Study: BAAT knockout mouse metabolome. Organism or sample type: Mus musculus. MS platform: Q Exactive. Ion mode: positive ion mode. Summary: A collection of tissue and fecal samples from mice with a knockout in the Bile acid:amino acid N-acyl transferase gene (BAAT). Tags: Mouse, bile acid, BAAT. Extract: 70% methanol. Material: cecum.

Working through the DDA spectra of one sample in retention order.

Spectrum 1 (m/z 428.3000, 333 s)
- 428.300 (866) C23H42NO6+ precursor,
- 351.215 (36),
- 249.184 (77) C16H25O2+,
- 147.117 (31),
- 144.102 (49) C7H14NO2+,
- 137.096 (33),
- 135.117 (37),
- 133.101 (43) C10H13+,
- 121.101 (105) C9H13+,
- 119.085 (37),
- 107.085 (51) C8H11+,
- 95.085 (60) C7H11+,
- 93.070 (70) C7H9+,
- 85.028 (999) C4H5O2+,
- 83.085 (40) C6H11+,
- 81.070 (73) C6H9+,
- 79.054 (55) C6H7+,
- 69.070 (33),
- 67.054 (61) C5H7+,
- 60.081 (189) C3H10N+,
- 57.034 (42) C3H5O+,
- 55.054 (33)
Annotation: acylcarnitine; CAR 16:2;O2; C23H41NO6; [M+H]+. The places of the oxygens and of any double bond are not determined.

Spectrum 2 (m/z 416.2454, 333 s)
- 416.245 (349) C21H38NO5S+ precursor,
- 302.142 (563) C14H24NO4S+,
- 277.215 (115) C18H29O2+,
- 230.121 (416) C11H20NO2S+,
- 189.113 (164) C9H17O4+,
- 187.078 (116) C9H15O2S+,
- 132.011 (448) C4H6NO2S+,
- 125.096 (144) C8H13O+,
- 122.027 (113) C3H8NO2S+,
- 107.086 (144) C8H11+,
- 97.101 (150) C7H13+,
- 95.085 (148) C7H11+,
- 93.070 (160) C7H9+,
- 86.006 (241) C3H4NS+,
- 85.028 (999) C4H5O2+,
- 83.085 (117) C6H11+,
- 81.070 (201) C6H9+,
- 79.054 (121) C6H7+,
- 71.085 (110) C5H11+,
- 67.054 (130) C5H7+,
- 60.081 (160) C3H10N+,
- 55.054 (150) C4H7+
Annotation: Tentative composition C21H38NO5S+. Another ion of the same compound would help confirm this. Confidence 0.65.

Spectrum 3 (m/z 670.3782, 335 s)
- 670.377 (548) C34H56NO12+ precursor,
- 494.347 (789) C28H48NO6+,
- 435.272 (32),
- 333.242 (192) C21H33O3+,
- 305.246 (30),
- 163.075 (32),
- 149.060 (33),
- 147.044 (35),
- 144.102 (55) C7H14NO2+,
- 141.018 (34),
- 137.060 (27),
- 123.044 (693) C7H7O2+,
- 113.023 (24),
- 111.044 (23),
- 95.086 (23),
- 85.028 (999) C4H5O2+,
- 81.070 (26),
- 73.028 (38),
- 71.013 (29),
- 67.054 (24),
- 60.081 (195) C3H10N+,
- 57.034 (42) C3H5O+
Annotation: Likely formula C34H55NO12 ([M+H]+, ion C34H56NO12+). Confidence 0.92.
Candidates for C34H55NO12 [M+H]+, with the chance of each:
  C[N+](C)(C)CC(CC(=O)[O-])OC(=O)CCCCCCCCCCCCCCc1cc(O)cc(OC2OC(C(=O)O)C(O)C(O)C2O)c1 (in silico), p=22%
  not listed, p=78%

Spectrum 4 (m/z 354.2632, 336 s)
- 319.226 (525) C20H31O3+ loss of H2O + NH3,
- 301.216 (999) C20H29O2+ loss of 2 H2O + NH3,
- 283.205 (224) C20H27O+ loss of H9NO3,
- 275.200 (273) C18H27O2+ loss of C2H9NO2,
- 265.216 (208) C17H29O2+ loss of C3H7NO2,
- 171.116 (173) C13H15+,
- 157.101 (171) C12H13+,
- 145.101 (215) C11H13+,
- 143.085 (184) C11H11+,
- 131.085 (313) C10H11+,
- 129.070 (233) C10H9+,
- 119.086 (216) C9H11+,
- 117.070 (157) C9H9+,
- 107.085 (147) C8H11+,
- 105.070 (258) C8H9+,
- 95.085 (152) C7H11+,
- 93.070 (251) C7H9+,
- 87.044 (175) C4H7O2+,
- 81.070 (260) C6H9+,
- 79.054 (229) C6H7+,
- 69.070 (132) C5H9+,
- 67.054 (314) C5H7+
Annotation: Composition C20H36NO4+; not identified further. Confidence 1.00.
Candidates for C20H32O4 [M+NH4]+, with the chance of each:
  Prostaglandin F2-alpha 1,9-lactone, CCCCCC(O)C=CC1C(O)CC2OC(=O)CCCC=CCC21, p=8%
  Prostaglandin F2-alpha 1,15-lactone, CCCCCC1C=CC2C(O)CC(O)C2CC=CCCCC(=O)O1, p=5%
  Prostaglandin F2-alpha 1,11-lactone, CCCCCC(O)C=CC1C2CC(O)C1CC=CCCCC(=O)O2, p=3%
  not listed, p=84%

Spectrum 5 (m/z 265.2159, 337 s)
- 265.216 (596) C17H29O2+ precursor,
- 247.206 (173) C17H27O+ loss of H2O,
- 229.194 (141) C17H25+ loss of 2 H2O,
- 181.122 (244) C11H17O2+ loss of C6H12,
- 167.107 (226) C10H15O2+ loss of C7H14,
- 163.112 (193) C11H15O+,
- 149.096 (357) C10H13O+,
- 145.101 (170) C11H13+,
- 135.116 (257) C10H15+,
- 131.085 (316) C10H11+,
- 121.101 (639) C9H13+,
- 119.085 (140) C9H11+,
- 109.101 (254) C8H13+,
- 107.085 (580) C8H11+,
- 105.070 (119) C8H9+,
- 95.085 (470) C7H11+,
- 93.070 (770) C7H9+,
- 81.070 (819) C6H9+,
- 79.054 (595) C6H7+,
- 69.070 (125) C5H9+,
- 67.054 (999) C5H7+,
- 55.054 (192) C4H7+
Annotation: Composition C17H29O2+; not identified further. Confidence 1.00. Co-elutes with 4, which gives this ion as a fragment: possibly formed in the source.

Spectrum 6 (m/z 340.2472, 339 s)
- 340.247 (535) C19H34NO4+ precursor,
- 281.174 (21),
- 279.870 (22),
- 276.018 (21),
- 197.133 (23),
- 179.143 (32),
- 161.132 (33),
- 144.102 (31),
- 109.127 (22),
- 105.069 (23),
- 95.086 (119) C7H11+,
- 93.070 (23),
- 85.028 (999) C4H5O2+,
- 81.070 (96) C6H9+,
- 79.054 (31),
- 69.070 (24),
- 67.054 (51) C5H7+,
- 60.081 (112) C3H10N+,
- 57.034 (35),
- 55.054 (35)
Annotation: acylcarnitine; CAR 12:2; C19H33NO4; [M+H]+. Double-bond position and branching are not determined.

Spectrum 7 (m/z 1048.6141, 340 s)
- 516.296 (273),
- 498.288 (537),
- 480.277 (574) C26H42NO5S+,
- 462.266 (999),
- 337.252 (490),
- 319.242 (298),
- 227.179 (130) C17H23+,
- 227.143 (269) C16H19O+,
- 213.163 (180) C16H21+,
- 209.132 (273),
- 208.063 (137) C7H14NO4S+,
- 159.117 (195) C12H15+,
- 157.101 (130) C12H13+,
- 126.022 (845) C2H8NO3S+,
- 120.081 (137) C8H10N+,
- 119.085 (132) C9H11+,
- 95.085 (138) C7H11+,
- 86.096 (281) C5H12N+,
- 84.081 (299) C5H10N+,
- 84.044 (125) C4H6NO+,
- 70.065 (346) C4H8N+,
- 55.054 (116) C4H7+
Annotation: Composition C52H94N3O14S2+; not identified further. Another ion of the same compound would help confirm this. Confidence 0.98.

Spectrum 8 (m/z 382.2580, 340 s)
- 382.258 (999) C21H36NO5+ precursor,
- 232.117 (535) C10H18NO5+,
- 173.044 (38) C7H9O5+,
- 161.132 (102) C12H17+,
- 144.102 (90) C7H14NO2+,
- 135.117 (51) C10H15+,
- 133.101 (26),
- 119.085 (97) C9H11+,
- 109.101 (34),
- 107.085 (29),
- 105.070 (79) C8H9+,
- 95.085 (137) C7H11+,
- 95.049 (45) C6H7O+,
- 93.070 (89) C7H9+,
- 85.028 (932) C4H5O2+,
- 83.086 (28),
- 81.070 (153) C6H9+,
- 79.054 (100) C6H7+,
- 67.054 (124) C5H7+,
- 60.081 (271) C3H10N+,
- 57.070 (24),
- 55.054 (55) C4H7+
Annotation: Lipid: CAR 14:3;O (C21H35NO5, [M+H]+). Only the carbons, unsaturation and extra oxygens of the chain are known.
